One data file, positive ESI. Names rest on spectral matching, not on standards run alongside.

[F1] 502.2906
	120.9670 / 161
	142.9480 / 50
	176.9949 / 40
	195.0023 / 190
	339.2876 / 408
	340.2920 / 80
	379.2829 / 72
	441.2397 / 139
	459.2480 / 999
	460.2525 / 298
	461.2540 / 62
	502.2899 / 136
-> LPE 18:1, C23H46NO7P, [M+Na]+ (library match). The chain is known only by its carbons and double bonds. Belongs to lysophosphatidylethanolamine. RT = 7.1 min.
Annotated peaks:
502.2899 = precursor
459.2480 = C21H41NaO7P+
379.2829 = C21H40NaO4+
339.2876 = C19H40NaO3+
195.0023 = C3H9NaO6P+

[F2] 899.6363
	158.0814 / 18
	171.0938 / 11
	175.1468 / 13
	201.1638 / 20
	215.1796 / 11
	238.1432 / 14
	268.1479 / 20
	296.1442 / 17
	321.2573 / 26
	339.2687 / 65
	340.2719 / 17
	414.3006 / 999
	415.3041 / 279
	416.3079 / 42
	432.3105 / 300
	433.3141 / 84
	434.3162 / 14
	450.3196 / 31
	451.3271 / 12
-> Composition C52H87N2O10+; not identified further. Class: Steroids and steroid derivatives. RT = 5.9 min.
Annotated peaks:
432.3105 = C26H42NO4+
414.3006 = C26H40NO3+
339.2687 = C24H35O+

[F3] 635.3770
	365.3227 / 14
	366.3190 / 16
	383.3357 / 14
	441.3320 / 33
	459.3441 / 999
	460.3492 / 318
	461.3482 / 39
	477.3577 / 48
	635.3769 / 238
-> Likely formula C33H56O10 ([M+Na]+, ion C33H56NaO10+). Class: Steroids and steroid derivatives. RT = 6.0 min.
Ranked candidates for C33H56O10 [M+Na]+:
cholestane-3,7,12,25-tetrol-3-glucuronide, CC(CCCC(C)(C)O)C1CCC2C3C(O)CC4CC(OC5OC(C(=O)O)C(O)C(O)C5O)CCC4(C)C3CC(O)C12C, p=0.18
CC(C)CC(CC(C)C1CCC2C3C(O)CC4CC(O)CCC4(C)C3CC(O)C12C)OC1OC(C(=O)O)C(O)C(O)C1O, p=0.03
something else, p=0.79
Annotated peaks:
635.3769 = precursor
477.3577 = C29H49O5+
459.3441 = C27H48NaO4+

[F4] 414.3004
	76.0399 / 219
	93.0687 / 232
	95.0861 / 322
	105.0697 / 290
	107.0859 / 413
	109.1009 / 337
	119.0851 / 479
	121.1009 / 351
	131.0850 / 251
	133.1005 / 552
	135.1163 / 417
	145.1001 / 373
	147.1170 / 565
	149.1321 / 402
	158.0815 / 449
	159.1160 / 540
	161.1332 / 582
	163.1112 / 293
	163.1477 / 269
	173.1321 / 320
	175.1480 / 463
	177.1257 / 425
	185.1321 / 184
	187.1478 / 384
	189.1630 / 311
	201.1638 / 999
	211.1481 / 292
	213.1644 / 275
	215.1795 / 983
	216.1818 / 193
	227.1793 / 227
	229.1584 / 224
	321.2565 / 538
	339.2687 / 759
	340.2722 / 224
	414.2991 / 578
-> Composition C26H40NO3+; not identified further. Class: Steroids and steroid derivatives. May be an in-source fragment. RT = 5.9 min.
Annotated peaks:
414.2991 = precursor
339.2687 = C24H35O+
321.2565 = C24H33+
229.1584 = C16H21O+
227.1793 = C17H23+
215.1795 = C16H23+
213.1644 = C16H21+
211.1481 = C16H19+
201.1638 = C15H21+
189.1630 = C14H21+
187.1478 = C14H19+
185.1321 = C14H17+
175.1480 = C13H19+
173.1321 = C13H17+
163.1477 = C12H19+
163.1112 = C11H15O+
161.1332 = C12H17+
159.1160 = C12H15+
158.0815 = C7H12NO3+
149.1321 = C11H17+
147.1170 = C11H15+
145.1001 = C11H13+
135.1163 = C10H15+
133.1005 = C10H13+
131.0850 = C10H11+
121.1009 = C9H13+
119.0851 = C9H11+
109.1009 = C8H13+
107.0859 = C8H11+
105.0697 = C8H9+
95.0861 = C7H11+
76.0399 = C2H6NO2+

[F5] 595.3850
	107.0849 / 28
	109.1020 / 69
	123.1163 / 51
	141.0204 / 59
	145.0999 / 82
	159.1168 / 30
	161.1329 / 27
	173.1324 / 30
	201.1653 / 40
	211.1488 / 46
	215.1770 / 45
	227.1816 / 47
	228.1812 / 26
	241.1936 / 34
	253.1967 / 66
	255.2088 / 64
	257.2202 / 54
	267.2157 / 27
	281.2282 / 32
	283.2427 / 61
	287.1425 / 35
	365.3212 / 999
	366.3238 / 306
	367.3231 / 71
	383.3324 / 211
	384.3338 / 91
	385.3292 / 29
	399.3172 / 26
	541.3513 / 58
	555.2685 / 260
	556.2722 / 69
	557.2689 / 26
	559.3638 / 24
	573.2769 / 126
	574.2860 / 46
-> Composition C33H55O9+; not identified further. Another ion of the same compound would help confirm this. RT = 6.0 min.
Annotated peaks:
541.3513 = C33H49O6+
365.3212 = C27H41+
283.2427 = C21H31+
211.1488 = C16H19+
123.1163 = C9H15+
109.1020 = C8H13+

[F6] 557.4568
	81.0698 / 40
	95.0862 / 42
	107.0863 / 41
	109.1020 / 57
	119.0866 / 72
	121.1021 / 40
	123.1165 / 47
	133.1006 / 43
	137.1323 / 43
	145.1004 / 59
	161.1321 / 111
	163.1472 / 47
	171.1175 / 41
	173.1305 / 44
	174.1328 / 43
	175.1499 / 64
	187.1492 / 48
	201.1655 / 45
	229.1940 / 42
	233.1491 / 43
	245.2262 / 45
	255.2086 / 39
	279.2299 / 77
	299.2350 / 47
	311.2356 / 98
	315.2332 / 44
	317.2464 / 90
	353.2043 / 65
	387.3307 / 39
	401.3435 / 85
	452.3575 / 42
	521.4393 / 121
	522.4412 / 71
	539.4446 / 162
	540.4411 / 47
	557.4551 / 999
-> Composition C36H61O4+; not identified further. RT = 7.1 min.
Annotated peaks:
557.4551 = precursor
539.4446 = C36H59O3+
522.4412 = C36H58O2+•
317.2464 = C21H33O2+
311.2356 = C22H31O+
245.2262 = C18H29+
229.1940 = C17H25+
171.1175 = C13H15+
163.1472 = C12H19+
161.1321 = C12H17+
145.1004 = C11H13+
137.1323 = C10H17+
133.1006 = C10H13+
123.1165 = C9H15+
109.1020 = C8H13+
107.0863 = C8H11+
95.0862 = C7H11+
81.0698 = C6H9+

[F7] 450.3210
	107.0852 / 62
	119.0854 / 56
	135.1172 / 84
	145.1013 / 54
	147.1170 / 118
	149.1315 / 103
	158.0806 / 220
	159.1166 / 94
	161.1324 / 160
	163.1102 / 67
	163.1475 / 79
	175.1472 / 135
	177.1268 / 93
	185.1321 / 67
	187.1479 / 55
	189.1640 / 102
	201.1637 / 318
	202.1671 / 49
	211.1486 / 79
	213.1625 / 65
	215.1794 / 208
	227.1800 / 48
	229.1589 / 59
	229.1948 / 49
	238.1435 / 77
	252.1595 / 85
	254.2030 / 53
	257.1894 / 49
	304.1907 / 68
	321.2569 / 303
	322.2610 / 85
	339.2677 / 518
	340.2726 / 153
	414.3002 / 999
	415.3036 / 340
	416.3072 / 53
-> Composition C26H44NO5+; not identified further. Class: Steroids and steroid derivatives. May be an in-source fragment. RT = 5.8 min.
Annotated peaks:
414.3002 = C26H40NO3+
339.2677 = C24H35O+
321.2569 = C24H33+
304.1907 = C18H26NO3+
257.1894 = C18H25O+
252.1595 = C14H22NO3+
238.1435 = C13H20NO3+
229.1948 = C17H25+
229.1589 = C16H21O+
227.1800 = C17H23+
215.1794 = C16H23+
211.1486 = C16H19+
201.1637 = C15H21+
189.1640 = C14H21+
187.1479 = C14H19+
185.1321 = C14H17+
177.1268 = C12H17O+
175.1472 = C13H19+
163.1475 = C12H19+
161.1324 = C12H17+
159.1166 = C12H15+
158.0806 = C7H12NO3+
149.1315 = C11H17+
147.1170 = C11H15+
145.1013 = C11H13+
135.1172 = C10H15+
119.0854 = C9H11+
107.0852 = C8H11+

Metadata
Organism: Homo sapiens
Acquired on: maXis
Sample metadata: mdd onset: After HIV; clinical group: HIV+, Current MDD; material: blood plasma
Title: HNRC Plasma Samples - HIV+ and Control Patients - U19
